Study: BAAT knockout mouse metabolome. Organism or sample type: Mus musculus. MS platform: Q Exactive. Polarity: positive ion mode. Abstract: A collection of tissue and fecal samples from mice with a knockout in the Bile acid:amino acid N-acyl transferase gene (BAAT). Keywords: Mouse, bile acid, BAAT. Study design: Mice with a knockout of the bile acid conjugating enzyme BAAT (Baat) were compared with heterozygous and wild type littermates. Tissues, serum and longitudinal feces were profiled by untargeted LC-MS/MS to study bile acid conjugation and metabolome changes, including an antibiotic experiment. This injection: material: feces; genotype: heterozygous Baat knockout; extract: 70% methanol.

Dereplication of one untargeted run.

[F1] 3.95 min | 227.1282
67.054(6) "C5H7+"
79.054(7) "C6H7+"
81.070(5) "C6H9+"
85.065(4) "C5H9O+"
93.070(7) "C7H9+"
100.112(8)
107.085(4) "C8H11+"
119.086(8) "C9H11+"
121.101(100) "C9H13+"
131.085(8) "C10H11+"
135.117(10) "C10H15+"
145.101(6) "C11H13+"
149.096(10) "C10H13O+"
163.112(24) "C11H15O+"
181.122(8) "C11H17O2+"
191.107(15) "C12H15O2+"
209.117(8) "C12H17O3+"
227.127(11) "C12H19O4+ precursor"
Call: Ion formula C12H19O4+; adduct and structure open.

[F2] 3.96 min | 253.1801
55.054(12) "C4H7+"
67.054(26) "C5H7+"
69.070(19) "C5H9+"
73.065(10) "C4H9O+"
79.054(10) "C6H7+"
81.070(52) "C6H9+"
83.085(10) "C6H11+"
93.070(20) "C7H9+"
95.086(100) "C7H11+"
105.070(20) "C8H9+"
107.086(42) "C8H11+"
109.101(44) "C8H13+"
119.086(24) "C9H11+"
121.101(10) "C9H13+"
133.101(18) "C10H13+"
135.116(11) "C10H15+"
175.148(19) "C13H19+"
191.143(10) "C13H19O+"
217.159(15) "C15H21O+"
223.169(32) "C14H23O2+"
235.169(50) "C15H23O2+"
253.179(11) "C15H25O3+ precursor"
Call: Likely formula C15H24O3 ([M+H]+, ion C15H25O3+).

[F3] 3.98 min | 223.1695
55.054(10) "C4H7+"
58.065(7)
67.054(21) "C5H7+"
69.070(8) "C5H9+"
79.054(8) "C6H7+"
81.070(56) "C6H9+"
93.070(11) "C7H9+"
95.086(100) "C7H11+"
107.086(34) "C8H11+"
109.101(35) "C8H13+"
120.052(5)
121.101(8) "C9H13+"
123.117(18) "C9H15+"
136.047(4)
145.102(5) "C11H13+"
163.148(23) "C12H19+"
179.127(6)
187.148(5) "C14H19+"
205.159(8) "C14H21O+"
223.170(33) "C14H23O2+ precursor"
Call: Ion formula C14H23O2+; adduct and structure open.

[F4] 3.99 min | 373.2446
83.060(17) "C4H7N2+"
84.044(21) "C4H6NO+"
86.096(100) "C5H12N+"
129.066(6) "C5H9N2O2+"
132.102(27) "C6H14NO2+"
143.118(8) "C7H15N2O+"
157.133(21) "C8H17N2O+"
185.129(11) "C9H17N2O2+"
189.124(8) "C8H17N2O3+"
196.145(18) "C10H18N3O+"
197.129(13) "C10H17N2O2+"
214.154(8) "C10H20N3O2+"
224.139(7) "C11H18N3O2+"
242.150(11) "C11H20N3O3+"
355.234(16) "C17H31N4O4+"
Call: Likely formula C17H32N4O5 ([M+H]+, ion C17H33N4O5+).

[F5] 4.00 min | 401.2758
55.054(9) "C4H7+"
70.065(5) "C4H8N+"
72.081(100) "C4H10N+"
86.096(81) "C5H12N+"
157.134(40) "C8H17N2O+"
171.149(5) "C9H19N2O+"
185.128(35) "C9H17N2O2+"
199.144(4) "C10H19N2O2+"
217.154(38) "C10H21N2O3+"
284.197(11) "C14H26N3O3+"
Call: Likely formula C19H36N4O5 ([M+H]+, ion C19H37N4O5+).
Possible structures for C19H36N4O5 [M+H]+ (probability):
- CCC(C)C(NC(=O)C(C)N)C(=O)NC(C(=O)NC(C(=O)O)C(C)C)C(C)C (0.29)
- CC(C)CC(NC(=O)C(C)N)C(=O)NC(C(=O)NC(C(=O)O)C(C)C)C(C)C (in silico) (0.03)
- not listed (0.68)

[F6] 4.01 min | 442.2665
55.054(5) "C4H7+"
70.065(32) "C4H8N+"
72.081(100) "C4H10N+"
84.081(9) "C5H10N+"
86.096(51) "C5H12N+"
91.059(6)
115.050(7) "C4H7N2O2+"
116.071(19) "C5H10NO2+"
137.952(5)
156.057(6)
208.165(5) "C8H22N3O3+"
214.118(49) "C9H16N3O3+"
215.140(6) "C10H19N2O3+"
229.154(7) "C11H21N2O3+"
244.127(5)
285.771(5)
299.208(11) "C14H27N4O3+"
327.202(12) "C15H27N4O4+"
Call: Likely formula C20H35N5O6 ([M+H]+, ion C20H36N5O6+).

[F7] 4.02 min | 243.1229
86.097(7)
105.070(7) "C8H9+"
117.070(8) "C9H9+"
119.085(100) "C9H11+"
125.059(4) "C7H9O2+"
129.102(5)
133.101(18) "C10H13+"
137.096(28) "C9H13O+"
147.080(7) "C10H11O+"
151.112(4) "C10H15O+"
161.096(26) "C11H13O+"
165.091(31) "C10H13O2+"
179.106(65) "C11H15O2+"
189.091(7) "C12H13O2+"
207.101(14) "C12H15O3+"
225.112(11) "C12H17O4+"
Call: Likely formula C12H18O5 ([M+H]+, ion C12H19O5+).

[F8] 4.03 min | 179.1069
105.070(8) "C8H9+"
117.070(7) "C9H9+"
119.086(100) "C9H11+"
133.101(29) "C10H13+"
137.096(14) "C9H13O+"
161.096(12) "C11H13O+"
179.106(23) "C11H15O2+ precursor"
Call: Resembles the [M+H-H2O]+ spectrum of 3-hydroxy-4,6-nonadienoic acid (CCC=CC=CC(O)CC(=O)O, m/z 153.0910); the precursor differs by +C2H2. Ion formula C11H15O2+. Reads as C2H2 more (two carbons and a double bond). The scaffold is a hypothesis. Co-elutes with F7, which gives this ion as a fragment: possibly formed in the source.

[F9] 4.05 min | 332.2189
60.045(23) "C2H6NO+"
69.070(12) "C5H9+"
81.070(12) "C6H9+"
86.096(100) "C5H12N+"
87.055(16) "C3H7N2O+"
93.070(9) "C7H9+"
95.086(5) "C7H11+"
97.101(6) "C7H13+"
121.101(17) "C9H13+"
128.107(10) "C7H14NO+"
132.102(7) "C6H14NO2+"
139.112(28) "C9H15O+"
173.129(99) "C8H17N2O2+"
201.123(36) "C9H17N2O3+"
203.128(37) "C10H19O4+"
259.190(34) "C14H27O4+"
Call: Likely formula C15H29N3O5 ([M+H]+, ion C15H30N3O5+).

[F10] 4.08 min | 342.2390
70.065(100) "C4H8N+"
86.096(18) "C5H12N+"
183.149(9) "C10H19N2O+"
211.145(11) "C11H19N2O2+"
229.155(41) "C11H21N2O3+"
342.238(14) "C17H32N3O4+ precursor"
Call: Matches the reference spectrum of diprotin A. Formula C17H31N3O4, ion [M+H]+, structure CCC(C)C(N)C(=O)N1CCCC1C(=O)NC(C(=O)O)C(C)CC. Stereochemistry is not determined.

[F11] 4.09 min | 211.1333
67.054(13) "C5H7+"
69.070(25) "C5H9+ (piece *CC=CCC)"
71.049(11) "C4H7O+"
79.054(12) "C6H7+"
81.070(21) "C6H9+"
85.065(8) "C5H9O+"
93.070(19) "C7H9+"
95.049(16) "C6H7O+"
105.070(31) "C8H9+"
107.086(9) "C8H11+"
109.065(26) "C7H9O+"
109.101(9) "C8H13+"
119.085(8) "C9H11+"
133.101(100) "C10H13+"
137.059(11) "C8H9O2+"
147.117(18) "C11H15+"
151.112(58) "C10H15O+ (piece *C1CCC(=O)C1CC=CCC)"
155.070(22) "C8H11O3+ (piece *CC1C(=O)CCC1CC(=O)O)"
165.128(8) "C11H17O+"
175.112(11) "C12H15O+"
193.122(34) "C12H17O2+"
211.131(30) "C12H19O3+ precursor"
Call: C12H18O3, seen as [M+H]+. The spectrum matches Jasmonic acid, C(=CCC1C(=O)CCC1CC(=O)O)CC (MSI level 2).

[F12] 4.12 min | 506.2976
69.070(6) "C5H9+"
70.065(17) "C4H8N+"
72.081(48) "C4H10N+"
83.060(23) "C4H7N2+"
84.044(40) "C4H6NO+"
84.081(6) "C5H10N+"
86.096(100) "C5H12N+"
101.071(30) "C4H9N2O+"
117.102(6) "C5H13N2O+"
119.846(5)
120.081(39) "C8H10N+"
166.086(20) "C9H12NO2+"
185.165(19) "C10H21N2O+"
213.160(13) "C11H21N2O2+"
228.135(9) "C10H18N3O3+"
231.112(8)
276.134(43) "C14H18N3O3+"
277.118(27) "C14H17N2O4+"
294.145(27) "C14H20N3O4+"
331.049(5)
341.218(17) "C16H29N4O4+"
341.856(4)
Call: Likely formula C25H39N5O6 ([M+H]+, ion C25H40N5O6+).
Possible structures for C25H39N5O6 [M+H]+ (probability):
- CCC(C)C(N)C(=O)NC(C(=O)NC(CCC(N)=O)C(=O)NC(Cc1ccccc1)C(=O)O)C(C)C (in silico) (0.20)
- not listed (0.80)

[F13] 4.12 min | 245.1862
55.054(11) "C4H7+"
72.081(100) "C4H10N+"
86.096(80) "C5H12N+"
132.102(6) "C6H14NO2+"
146.118(39) "C7H16NO2+"
245.186(12) "C12H25N2O3+ precursor"
Call: Likely formula C12H24N2O3 ([M+H]+, ion C12H25N2O3+).

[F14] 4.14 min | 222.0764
58.065(13) "C3H8N+"
118.041(4)
119.049(13) "C8H7O+"
134.060(4) "C8H8NO+"
135.044(11) "C8H7O2+"
162.055(100) "C9H8NO2+"
163.039(6) "C9H7O3+"
178.123(9)
190.050(10) "C10H8NO3+"
Call: Tentative composition C11H12NO4+.
Possible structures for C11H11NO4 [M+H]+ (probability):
- Methyl 5-hydroxyoxindole-3-acetate, COC(=O)CC1C(=O)Nc2ccc(O)cc21 (0.12)
- not listed (0.88)

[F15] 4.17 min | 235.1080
118.065(9) "C8H8N+"
120.081(3) "C8H10N+"
145.076(9) "C9H9N2+"
147.092(33) "C9H11N2+"
161.108(11) "C10H13N2+"
173.071(17) "C10H9N2O+"
189.102(13) "C11H13N2O+"
191.082(65) "C10H11N2O2+"
217.097(59) "C12H13N2O2+"
235.108(100) "C12H15N2O3+ precursor"
Call: Ion formula C12H15N2O3+; adduct and structure open.

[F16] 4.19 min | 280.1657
86.096(5) "C5H12N+"
120.081(5) "C8H10N+"
147.092(9) "C9H11N2+"
189.103(6) "C11H13N2O+"
191.082(23) "C10H11N2O2+"
217.097(28) "C12H13N2O2+"
235.108(100) "C12H15N2O3+"
Call: Tentative composition C14H22N3O3+.

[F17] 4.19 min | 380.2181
56.050(10) "C3H6N+"
58.065(5) "C3H8N+"
74.060(27) "C3H8NO+"
84.044(7) "C4H6NO+"
86.096(56) "C5H12N+"
101.071(26) "C4H9N2O+"
120.081(16) "C8H10N+"
142.123(11) "C8H16NO+"
143.118(8) "C7H15N2O+"
166.086(10) "C9H12NO2+"
187.144(100) "C9H19N2O2+"
215.139(39) "C10H19N2O3+"
Call: Likely formula C19H29N3O5 ([M+H]+, ion C19H30N3O5+).
Possible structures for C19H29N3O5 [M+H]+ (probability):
- Thr-Ile-Phe, CCC(C)C(NC(=O)C(N)C(C)O)C(=O)NC(Cc1ccccc1)C(=O)O (0.44)
- Thr-Leu-Phe, CC(C)CC(NC(=O)C(N)C(C)O)C(=O)NC(Cc1ccccc1)C(=O)O (0.07)
- not listed (0.49)

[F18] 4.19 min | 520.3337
70.065(19)
72.081(6)
86.097(13)
87.044(7) "C4H7O2+"
89.060(100) "C4H9O2+ (piece *CCOCCO)"
93.013(5)
110.071(5)
133.086(59) "C6H13O3+ (piece *CCOCCOCCO)"
177.112(27) "C8H17O4+ (piece *CCOCCOCCOCCO)"
308.159(5)
417.434(6)
503.307(16) "C22H47O12+"
Call: [M+NH4]+ of C22H46O12: undecaethylene glycol, OCCOCCOCCOCCOCCOCCOCCOCCOCCOCCOCCO.
Possible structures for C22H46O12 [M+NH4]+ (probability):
- undecaethylene glycol, OCCOCCOCCOCCOCCOCCOCCOCCOCCOCCOCCO (0.93)
- not listed (0.07)

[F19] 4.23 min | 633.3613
70.065(100) "C4H8N+"
72.081(16) "C4H10N+"
136.076(18) "C8H10NO+"
169.134(37) "C9H17N2O+"
193.097(8) "C10H13N2O2+"
197.129(21) "C10H17N2O2+"
296.197(8) "C15H26N3O3+"
318.145(8) "C16H20N3O4+"
413.275(19) "C20H37N4O5+"
417.212(7) "C21H29N4O5+"
488.288(5) "C25H38N5O5+"
516.282(8) "C26H38N5O6+"
Call: Likely formula C31H48N6O8 ([M+H]+, ion C31H49N6O8+).
Possible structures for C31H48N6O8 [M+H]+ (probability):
- CC(C)C(NC(=O)C(NC(=O)C(NC(=O)C1CCCN1C(=O)C(Cc1ccc(O)cc1)NC(=O)CN)C(C)C)C(C)C)C(=O)O (in silico) (0.22)
- not listed (0.78)

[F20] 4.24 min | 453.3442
55.054(15) "C4H7+"
70.065(5) "C4H8N+"
83.086(8) "C6H11+"
84.081(3) "C5H10N+"
96.080(3) "C6H10N+"
100.112(74) "C6H14N+"
110.060(3) "C6H8NO+"
111.044(7) "C6H7O2+"
114.091(5) "C6H12NO+"
126.091(3) "C7H12NO+"
128.070(6) "C6H10NO2+"
139.086(3) "C7H11N2O+"
182.154(21) "C11H20NO+"
189.073(3)
209.165(25) "C12H21N2O+"
210.149(22) "C12H20NO2+"
226.191(7) "C12H24N3O+"
296.856(4)
435.334(23) "C24H43N4O3+"
453.344(100) "C24H45N4O4+ precursor"
Call: Ion formula C24H45N4O4+; adduct and structure open. Likely class: Lactams.

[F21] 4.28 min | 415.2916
55.055(7) "C4H7+"
72.081(98) "C4H10N+"
86.096(100) "C5H12N+"
132.102(6) "C6H14NO2+"
157.134(55) "C8H17N2O+"
185.129(44) "C9H17N2O2+"
185.164(5) "C10H21N2O+"
231.170(46) "C11H23N2O3+"
239.176(5) "C13H23N2O2+"
284.197(15) "C14H26N3O3+"
Call: Likely formula C20H38N4O5 ([M+H]+, ion C20H39N4O5+).
Possible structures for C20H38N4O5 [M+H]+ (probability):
- CCC(C)C(NC(=O)C(NC(=O)C(NC(=O)C(C)N)C(C)CC)C(C)C)C(=O)O (in silico) (0.07)
- CCC(C)C(NC(=O)C(C)N)C(=O)NC(C(=O)NC(CC(C)C)C(=O)O)C(C)C (in silico) (0.03)
- not listed (0.90)

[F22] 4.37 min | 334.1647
79.054(4) "C6H7+"
105.070(5) "C8H9+"
107.049(49) "C7H7O+"
133.065(57) "C9H9O+"
145.065(17) "C10H9O+"
161.059(13) "C10H9O2+"
179.070(5) "C10H11O3+"
187.076(14) "C12H11O2+"
205.086(10) "C12H13O3+"
239.107(7) "C16H15O2+"
263.107(10) "C18H15O2+"
281.117(100) "C18H17O3+"
Call: Likely formula C18H20O5 ([M+NH4]+, ion C18H24NO5+).

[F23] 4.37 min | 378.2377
55.054(14) "C4H7+"
67.995(5)
72.081(100) "C4H10N+"
86.096(99) "C5H12N+"
120.081(51) "C8H10N+"
185.165(64) "C10H21N2O+"
186.051(6) "C6H8N3O4+"
213.159(37) "C11H21N2O2+"
219.149(8) "C13H19N2O+"
Call: Likely formula C20H31N3O4 ([M+H]+, ion C20H32N3O4+).
Possible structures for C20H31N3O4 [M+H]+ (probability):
- Ile-Val-Phe, CCC(C)C(N)C(=O)NC(C(=O)NC(Cc1ccccc1)C(=O)O)C(C)C (0.44)
- Leu-Val-Phe, CC(C)CC(N)C(=O)NC(C(=O)NC(Cc1ccccc1)C(=O)O)C(C)C (0.04)
- Val-Ile-Phe, CCC(C)C(NC(=O)C(N)C(C)C)C(=O)NC(Cc1ccccc1)C(=O)O (0.03)
- not listed (0.49)

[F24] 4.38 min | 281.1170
105.070(6) "C8H9+"
107.049(100) "C7H7O+"
126.835(5)
133.065(24) "C9H9O+"
141.022(5)
145.065(14) "C10H9O+"
161.059(24) "C10H9O2+"
187.075(17) "C12H11O2+"
263.106(21) "C18H15O2+"
281.117(92) "C18H17O3+ precursor"
Call: Ion formula C18H17O3+; adduct and structure open.

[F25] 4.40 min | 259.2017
69.070(14) "C5H9+"
86.096(100) "C5H12N+"
91.059(4)
93.070(7) "C7H9+"
97.101(4) "C7H13+"
121.101(11) "C9H13+"
139.112(10) "C9H15O+"
146.118(23) "C7H16NO2+"
203.128(17)
Call: Likely formula C13H26N2O3 ([M+H]+, ion C13H27N2O3+).
